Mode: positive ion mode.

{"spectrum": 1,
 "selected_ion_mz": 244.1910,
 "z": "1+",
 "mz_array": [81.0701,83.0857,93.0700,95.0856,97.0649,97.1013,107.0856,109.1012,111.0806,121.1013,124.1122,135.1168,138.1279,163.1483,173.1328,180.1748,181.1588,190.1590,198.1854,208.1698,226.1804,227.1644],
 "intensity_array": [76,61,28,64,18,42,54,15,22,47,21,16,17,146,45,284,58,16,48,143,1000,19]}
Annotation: Likely formula C13H25NO3 ([M+H]+, ion C13H26NO3+). Class: Fatty Acyls. It comes off at 219 s.
Structure candidates for C13H25NO3 [M+H]+, most likely first: 13-amino-13-oxotridecanoic acid, NC(=O)CCCCCCCCCCCC(=O)O (in silico) (0.21); not listed (0.79)
Peak assignments: 81.0701 C6H9+; 83.0857 C6H11+; 95.0856 C7H11+; 97.1013 C7H13+; 107.0856 C8H11+; 121.1013 C9H13+; 163.1483 C12H19+; 173.1328 C13H17+; 180.1748 C12H22N+; 181.1588 C12H21O+; 198.1854 C12H24NO+; 208.1698 C13H22NO+; 226.1804 C13H24NO2+

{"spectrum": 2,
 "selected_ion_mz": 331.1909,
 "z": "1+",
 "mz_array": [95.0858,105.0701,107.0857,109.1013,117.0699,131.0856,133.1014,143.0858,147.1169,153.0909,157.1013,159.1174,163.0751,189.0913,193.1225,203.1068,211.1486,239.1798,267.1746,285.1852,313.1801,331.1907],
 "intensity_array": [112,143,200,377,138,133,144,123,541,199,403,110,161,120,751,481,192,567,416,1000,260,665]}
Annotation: Ion formula C20H27O4+; adduct and structure open. It comes off at 241 s.
Peak assignments: 95.0858 C7H11+; 105.0701 C8H9+; 107.0857 C8H11+; 109.1013 C8H13+; 117.0699 C9H9+; 131.0856 C10H11+; 133.1014 C10H13+; 143.0858 C11H11+; 147.1169 C11H15+; 153.0909 C9H13O2+; 157.1013 C12H13+; 159.1174 C12H15+; 163.0751 C10H11O2+; 189.0913 C12H13O2+; 193.1225 C12H17O2+; 203.1068 C13H15O2+; 211.1486 C16H19+; 239.1798 C18H23+; 267.1746 C19H23O+; 285.1852 C19H25O2+; 313.1801 C20H25O3+; 331.1907 C20H27O4+ (precursor)

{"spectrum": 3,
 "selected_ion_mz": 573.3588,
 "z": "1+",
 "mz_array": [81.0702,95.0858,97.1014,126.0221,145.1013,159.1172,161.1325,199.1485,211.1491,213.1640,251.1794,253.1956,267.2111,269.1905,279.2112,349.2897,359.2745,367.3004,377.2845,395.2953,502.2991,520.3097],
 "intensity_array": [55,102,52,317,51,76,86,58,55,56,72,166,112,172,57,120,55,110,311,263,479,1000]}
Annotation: Likely formula C29H49NO7S ([M+NH4]+, ion C29H53N2O7S+). Class: Steroids and steroid derivatives. It comes off at 223 s.
Peak assignments: 81.0702 C6H9+; 95.0858 C7H11+; 97.1014 C7H13+; 126.0221 C2H8NO3S+; 145.1013 C11H13+; 159.1172 C12H15+; 161.1325 C12H17+; 199.1485 C15H19+; 211.1491 C16H19+; 213.1640 C16H21+; 253.1956 C19H25+; 267.2111 C20H27+; 269.1905 C19H25O+; 367.3004 C26H39O+; 502.2991 C29H44NO4S+; 520.3097 C29H46NO5S+

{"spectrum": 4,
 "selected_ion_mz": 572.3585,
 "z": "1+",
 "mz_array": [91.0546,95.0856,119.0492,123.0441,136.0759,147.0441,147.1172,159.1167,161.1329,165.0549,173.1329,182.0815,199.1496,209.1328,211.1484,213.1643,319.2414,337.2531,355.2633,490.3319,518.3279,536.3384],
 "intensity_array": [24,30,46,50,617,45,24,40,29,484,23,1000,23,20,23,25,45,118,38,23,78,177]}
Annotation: Likely formula C33H49NO7 ([M+H]+, ion C33H50NO7+). It comes off at 226 s.
Peak assignments: 119.0492 C8H7O+; 123.0441 C7H7O2+; 136.0759 C8H10NO+; 147.0441 C9H7O2+; 159.1167 C12H15+; 165.0549 C9H9O3+; 182.0815 C9H12NO3+; 319.2414 C24H31+; 337.2531 C24H33O+; 518.3279 C33H44NO4+; 536.3384 C33H46NO5+

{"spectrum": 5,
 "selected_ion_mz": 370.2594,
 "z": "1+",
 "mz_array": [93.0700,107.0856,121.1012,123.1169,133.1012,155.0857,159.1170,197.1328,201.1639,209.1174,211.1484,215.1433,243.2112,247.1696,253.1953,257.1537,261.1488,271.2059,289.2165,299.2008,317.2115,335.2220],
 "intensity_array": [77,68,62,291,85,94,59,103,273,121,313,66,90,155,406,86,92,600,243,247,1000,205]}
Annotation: Likely formula C20H32O5 ([M+NH4]+, ion C20H36NO5+). It comes off at 229 s.
Peak assignments: 93.0700 C7H9+; 107.0856 C8H11+; 121.1012 C9H13+; 123.1169 C9H15+; 133.1012 C10H13+; 155.0857 C12H11+; 159.1170 C12H15+; 197.1328 C15H17+; 201.1639 C15H21+; 209.1174 C12H17O3+; 243.2112 C18H27+; 253.1953 C19H25+; 257.1537 C17H21O2+; 271.2059 C19H27O+; 289.2165 C19H29O2+; 299.2008 C20H27O2+; 317.2115 C20H29O3+; 335.2220 C20H31O4+

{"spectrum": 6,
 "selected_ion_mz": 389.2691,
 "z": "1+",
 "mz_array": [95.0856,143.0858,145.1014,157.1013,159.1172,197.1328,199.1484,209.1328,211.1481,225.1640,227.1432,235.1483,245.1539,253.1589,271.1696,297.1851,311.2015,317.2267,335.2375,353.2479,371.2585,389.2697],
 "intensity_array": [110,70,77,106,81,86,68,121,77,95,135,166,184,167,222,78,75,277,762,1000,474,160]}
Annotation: Ion formula C24H37O4+; adduct and structure open. It comes off at 238 s.
Peak assignments: 95.0856 C7H11+; 143.0858 C11H11+; 145.1014 C11H13+; 157.1013 C12H13+; 159.1172 C12H15+; 197.1328 C15H17+; 199.1484 C15H19+; 209.1328 C16H17+; 211.1481 C16H19+; 225.1640 C17H21+; 227.1432 C16H19O+; 245.1539 C16H21O2+; 271.1696 C18H23O2+; 311.2015 C21H27O2+; 317.2267 C24H29+; 335.2375 C24H31O+; 353.2479 C24H33O2+; 371.2585 C24H35O3+; 389.2697 C24H37O4+ (precursor)

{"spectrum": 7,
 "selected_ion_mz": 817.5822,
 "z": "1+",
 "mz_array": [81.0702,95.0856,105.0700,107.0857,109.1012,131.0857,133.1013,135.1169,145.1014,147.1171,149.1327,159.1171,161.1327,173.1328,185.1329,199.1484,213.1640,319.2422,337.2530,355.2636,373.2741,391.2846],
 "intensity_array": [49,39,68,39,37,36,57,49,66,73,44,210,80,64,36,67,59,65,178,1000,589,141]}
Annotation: Ion formula C48H81O10+; adduct and structure open. It comes off at 245 s.
Structure candidates for C24H40O5 [2M+H]+, most likely first: Muricholic acid, CC(CCC(=O)O)C1CCC2C3C(O)C(O)C4CC(O)CCC4(C)C3CCC12C (0.30); not listed (0.70)
Peak assignments: 81.0702 C6H9+; 105.0700 C8H9+; 133.1013 C10H13+; 135.1169 C10H15+; 145.1014 C11H13+; 147.1171 C11H15+; 149.1327 C11H17+; 159.1171 C12H15+; 161.1327 C12H17+; 173.1328 C13H17+; 199.1484 C15H19+; 213.1640 C16H21+; 319.2422 C24H31+; 337.2530 C24H33O+; 355.2636 C24H35O2+; 373.2741 C24H37O3+; 391.2846 C24H39O4+

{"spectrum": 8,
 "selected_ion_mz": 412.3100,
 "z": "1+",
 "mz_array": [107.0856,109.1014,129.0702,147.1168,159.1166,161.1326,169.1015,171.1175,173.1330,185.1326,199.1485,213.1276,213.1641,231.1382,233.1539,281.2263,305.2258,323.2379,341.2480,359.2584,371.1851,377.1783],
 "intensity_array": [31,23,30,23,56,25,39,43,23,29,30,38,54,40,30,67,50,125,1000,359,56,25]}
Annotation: Not annotated. It comes off at 234 s.

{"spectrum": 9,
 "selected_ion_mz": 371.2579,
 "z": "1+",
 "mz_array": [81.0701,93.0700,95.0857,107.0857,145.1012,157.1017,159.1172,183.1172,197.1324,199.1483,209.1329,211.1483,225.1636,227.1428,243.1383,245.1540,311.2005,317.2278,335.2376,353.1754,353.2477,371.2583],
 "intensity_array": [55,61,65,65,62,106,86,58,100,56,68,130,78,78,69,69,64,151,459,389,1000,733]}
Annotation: Ion formula C24H35O3+; adduct and structure open. May be an in-source fragment. It comes off at 240 s.
Peak assignments: 81.0701 C6H9+; 93.0700 C7H9+; 95.0857 C7H11+; 107.0857 C8H11+; 145.1012 C11H13+; 157.1017 C12H13+; 159.1172 C12H15+; 183.1172 C14H15+; 197.1324 C15H17+; 199.1483 C15H19+; 209.1329 C16H17+; 211.1483 C16H19+; 225.1636 C17H21+; 227.1428 C16H19O+; 243.1383 C16H19O2+; 245.1540 C16H21O2+; 311.2005 C21H27O2+; 317.2278 C24H29+; 335.2376 C24H31O+; 353.2477 C24H33O2+; 371.2583 C24H35O3+ (precursor)

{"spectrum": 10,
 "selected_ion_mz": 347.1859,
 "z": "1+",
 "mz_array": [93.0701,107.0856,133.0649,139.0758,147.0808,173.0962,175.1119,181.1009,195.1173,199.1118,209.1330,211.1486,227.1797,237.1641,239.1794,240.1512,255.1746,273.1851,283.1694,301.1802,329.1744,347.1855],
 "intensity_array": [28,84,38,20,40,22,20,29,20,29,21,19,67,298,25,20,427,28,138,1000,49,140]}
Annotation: Likely formula C20H26O5 ([M+H]+, ion C20H27O5+). It comes off at 224 s.
Peak assignments: 107.0856 C8H11+; 227.1797 C17H23+; 237.1641 C18H21+; 255.1746 C18H23O+; 283.1694 C19H23O2+; 301.1802 C19H25O3+; 329.1744 C20H25O4+; 347.1855 C20H27O5+ (precursor)

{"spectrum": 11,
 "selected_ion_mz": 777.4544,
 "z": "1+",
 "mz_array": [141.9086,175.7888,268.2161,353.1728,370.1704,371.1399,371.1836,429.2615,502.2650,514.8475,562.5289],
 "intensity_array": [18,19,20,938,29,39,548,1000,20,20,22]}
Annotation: No confident match or formula. It comes off at 240 s.

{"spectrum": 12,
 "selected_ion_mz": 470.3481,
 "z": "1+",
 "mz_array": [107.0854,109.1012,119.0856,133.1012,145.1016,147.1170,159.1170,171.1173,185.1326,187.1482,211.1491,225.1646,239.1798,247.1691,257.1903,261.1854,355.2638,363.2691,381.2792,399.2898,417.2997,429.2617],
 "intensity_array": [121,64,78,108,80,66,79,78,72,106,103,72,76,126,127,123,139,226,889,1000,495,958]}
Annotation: Likely formula C26H44O6 ([M+NH4]+, ion C26H48NO6+). It comes off at 237 s.
Structure candidates for C26H44O6 [M+NH4]+, most likely first: CCC1C(O)C2C(CC(O)C3(C)C2CC(O)C3C(C)CCC(=O)O)C2(C)CCC(O)CC12 (0.10); CCC1C(O)C2C(CC(O)C3(C)C(CCC(CO)C(=O)O)CCC23)C2(C)CCC(O)CC12 (0.03); CCC1C(O)C2C(CC(O)C3(C)C(C(C)CC(O)C(=O)O)CCC23)C2(C)CCC(O)CC12 (0.03); CC(O)C1C(O)C2C(CC(O)C3(C)C(C(C)CCC(=O)O)CCC23)C2(C)CCC(O)CC12 (in silico) (0.03); not listed (0.81)
Peak assignments: 107.0854 C8H11+; 109.1012 C8H13+; 119.0856 C9H11+; 133.1012 C10H13+; 145.1016 C11H13+; 147.1170 C11H15+; 159.1170 C12H15+; 171.1173 C13H15+; 185.1326 C14H17+; 187.1482 C14H19+; 211.1491 C16H19+; 225.1646 C17H21+; 239.1798 C18H23+; 247.1691 C16H23O2+; 257.1903 C18H25O+; 355.2638 C24H35O2+; 381.2792 C26H37O2+; 399.2898 C26H39O3+; 417.2997 C26H41O4+

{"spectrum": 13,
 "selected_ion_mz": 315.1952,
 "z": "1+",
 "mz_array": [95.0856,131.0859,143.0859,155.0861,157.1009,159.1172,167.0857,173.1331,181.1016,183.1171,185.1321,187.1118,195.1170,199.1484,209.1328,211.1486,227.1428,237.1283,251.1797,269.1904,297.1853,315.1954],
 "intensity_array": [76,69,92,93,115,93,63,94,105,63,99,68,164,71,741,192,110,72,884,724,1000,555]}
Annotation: Ion formula C20H27O3+; adduct and structure open. It comes off at 232 s.
Peak assignments: 95.0856 C7H11+; 131.0859 C10H11+; 143.0859 C11H11+; 155.0861 C12H11+; 157.1009 C12H13+; 159.1172 C12H15+; 167.0857 C13H11+; 173.1331 C13H17+; 181.1016 C14H13+; 183.1171 C14H15+; 185.1321 C14H17+; 187.1118 C13H15O+; 195.1170 C15H15+; 199.1484 C15H19+; 209.1328 C16H17+; 211.1486 C16H19+; 227.1428 C16H19O+; 237.1283 C17H17O+; 251.1797 C19H23+; 269.1904 C19H25O+; 297.1853 C20H25O2+; 315.1954 C20H27O3+ (precursor)

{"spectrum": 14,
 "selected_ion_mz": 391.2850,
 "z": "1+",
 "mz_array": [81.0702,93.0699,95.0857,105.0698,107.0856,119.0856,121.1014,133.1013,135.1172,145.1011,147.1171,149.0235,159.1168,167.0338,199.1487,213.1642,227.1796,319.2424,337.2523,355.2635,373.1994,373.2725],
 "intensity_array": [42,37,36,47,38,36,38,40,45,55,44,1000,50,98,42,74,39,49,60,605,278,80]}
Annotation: Ion formula C24H39O4+; adduct and structure open. Class: Steroids and steroid derivatives. It comes off at 218 s.
Peak assignments: 81.0702 C6H9+; 105.0698 C8H9+; 133.1013 C10H13+; 135.1172 C10H15+; 145.1011 C11H13+; 147.1171 C11H15+; 149.0235 C8H5O3+; 159.1168 C12H15+; 167.0338 C8H7O4+; 199.1487 C15H19+; 213.1642 C16H21+; 319.2424 C24H31+; 337.2523 C24H33O+; 355.2635 C24H35O2+

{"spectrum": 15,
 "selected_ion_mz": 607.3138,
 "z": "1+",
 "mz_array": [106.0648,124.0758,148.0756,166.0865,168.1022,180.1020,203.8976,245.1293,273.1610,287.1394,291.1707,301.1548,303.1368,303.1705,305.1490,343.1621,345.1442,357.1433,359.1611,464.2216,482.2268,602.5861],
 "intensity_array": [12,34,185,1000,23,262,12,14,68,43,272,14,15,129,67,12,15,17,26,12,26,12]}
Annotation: Ion formula C33H43N4O7+; adduct and structure open. It comes off at 223 s.
Peak assignments: 148.0756 C9H10NO+; 166.0865 C9H12NO2+; 180.1020 C10H14NO2+; 273.1610 C16H21N2O2+; 287.1394 C16H19N2O3+; 291.1707 C16H23N2O3+; 303.1705 C17H23N2O3+; 305.1490 C16H21N2O4+

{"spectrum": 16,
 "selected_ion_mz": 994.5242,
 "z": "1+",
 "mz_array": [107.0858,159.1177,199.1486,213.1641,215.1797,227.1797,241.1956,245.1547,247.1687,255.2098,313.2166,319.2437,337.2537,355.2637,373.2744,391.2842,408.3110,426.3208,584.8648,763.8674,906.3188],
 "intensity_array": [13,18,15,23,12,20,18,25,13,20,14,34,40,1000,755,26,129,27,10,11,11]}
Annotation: Unassigned. It comes off at 220 s.

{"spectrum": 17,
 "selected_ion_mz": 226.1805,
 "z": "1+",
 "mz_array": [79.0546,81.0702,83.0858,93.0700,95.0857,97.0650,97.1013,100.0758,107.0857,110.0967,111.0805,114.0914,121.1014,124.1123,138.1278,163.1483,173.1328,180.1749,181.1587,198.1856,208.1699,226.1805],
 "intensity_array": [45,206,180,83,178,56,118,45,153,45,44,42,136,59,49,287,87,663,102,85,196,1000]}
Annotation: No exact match. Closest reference: Brassylic acid, O=C(O)CCCCCCCCCCCC(=O)O ([M+H-H2O]+ 227.1642), shifted by -0.9840 (+HN -O). Ion formula C13H24NO2+. The scaffold is a hypothesis. It comes off at 220 s.
Peak assignments: 79.0546 C6H7+; 81.0702 C6H9+; 83.0858 C6H11+; 93.0700 C7H9+; 95.0857 C7H11+; 97.0650 C6H9O+; 97.1013 C7H13+; 100.0758 C5H10NO+; 107.0857 C8H11+; 110.0967 C7H12N+; 111.0805 C7H11O+; 114.0914 C6H12NO+; 121.1014 C9H13+; 124.1123 C8H14N+; 138.1278 C9H16N+; 163.1483 C12H19+; 173.1328 C13H17+; 180.1749 C12H22N+; 181.1587 C12H21O+; 208.1699 C13H22NO+; 226.1805 C13H24NO2+ (precursor)

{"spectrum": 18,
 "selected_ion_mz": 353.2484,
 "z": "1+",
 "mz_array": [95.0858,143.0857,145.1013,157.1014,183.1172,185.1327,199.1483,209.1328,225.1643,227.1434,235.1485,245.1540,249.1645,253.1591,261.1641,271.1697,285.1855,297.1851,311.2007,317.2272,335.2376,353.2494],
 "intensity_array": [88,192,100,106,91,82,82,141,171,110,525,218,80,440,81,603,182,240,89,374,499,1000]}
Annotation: Ion formula C24H33O2+; adduct and structure open. It comes off at 238 s.
Peak assignments: 95.0858 C7H11+; 143.0857 C11H11+; 145.1013 C11H13+; 157.1014 C12H13+; 183.1172 C14H15+; 185.1327 C14H17+; 199.1483 C15H19+; 209.1328 C16H17+; 225.1643 C17H21+; 227.1434 C16H19O+; 235.1485 C18H19+; 245.1540 C16H21O2+; 249.1645 C19H21+; 253.1591 C18H21O+; 271.1697 C18H23O2+; 285.1855 C19H25O2+; 297.1851 C20H25O2+; 311.2007 C21H27O2+; 317.2272 C24H29+; 335.2376 C24H31O+; 353.2494 C24H33O2+ (precursor)

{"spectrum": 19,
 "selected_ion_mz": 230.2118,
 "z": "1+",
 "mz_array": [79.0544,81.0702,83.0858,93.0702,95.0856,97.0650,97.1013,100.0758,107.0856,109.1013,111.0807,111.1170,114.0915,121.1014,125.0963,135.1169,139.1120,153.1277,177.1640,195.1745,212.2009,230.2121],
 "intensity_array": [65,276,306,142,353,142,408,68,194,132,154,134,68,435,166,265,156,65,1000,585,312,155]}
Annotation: Ion formula C13H28NO2+; adduct and structure open. It comes off at 228 s.
Peak assignments: 79.0544 C6H7+; 81.0702 C6H9+; 83.0858 C6H11+; 93.0702 C7H9+; 95.0856 C7H11+; 97.0650 C6H9O+; 97.1013 C7H13+; 100.0758 C5H10NO+; 107.0856 C8H11+; 109.1013 C8H13+; 111.0807 C7H11O+; 111.1170 C8H15+; 114.0915 C6H12NO+; 121.1014 C9H13+; 125.0963 C8H13O+; 135.1169 C10H15+; 153.1277 C10H17O+; 177.1640 C13H21+; 195.1745 C13H23O+; 212.2009 C13H26NO+; 230.2121 C13H28NO2+ (precursor)

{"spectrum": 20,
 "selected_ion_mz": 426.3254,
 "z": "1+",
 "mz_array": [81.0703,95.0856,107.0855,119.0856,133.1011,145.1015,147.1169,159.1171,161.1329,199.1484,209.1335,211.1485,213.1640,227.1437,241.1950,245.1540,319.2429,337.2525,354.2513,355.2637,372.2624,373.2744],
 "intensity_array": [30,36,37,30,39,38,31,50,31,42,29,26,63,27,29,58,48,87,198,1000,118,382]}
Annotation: No annotation. It comes off at 220 s.

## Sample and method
Species: Mus musculus
Mass spectrometer: Q Exactive
Study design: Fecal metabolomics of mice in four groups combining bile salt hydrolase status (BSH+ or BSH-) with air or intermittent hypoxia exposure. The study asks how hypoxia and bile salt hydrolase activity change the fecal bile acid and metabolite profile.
Material: feces
Dataset: IHCair BSH mouse fecal QE
Keywords: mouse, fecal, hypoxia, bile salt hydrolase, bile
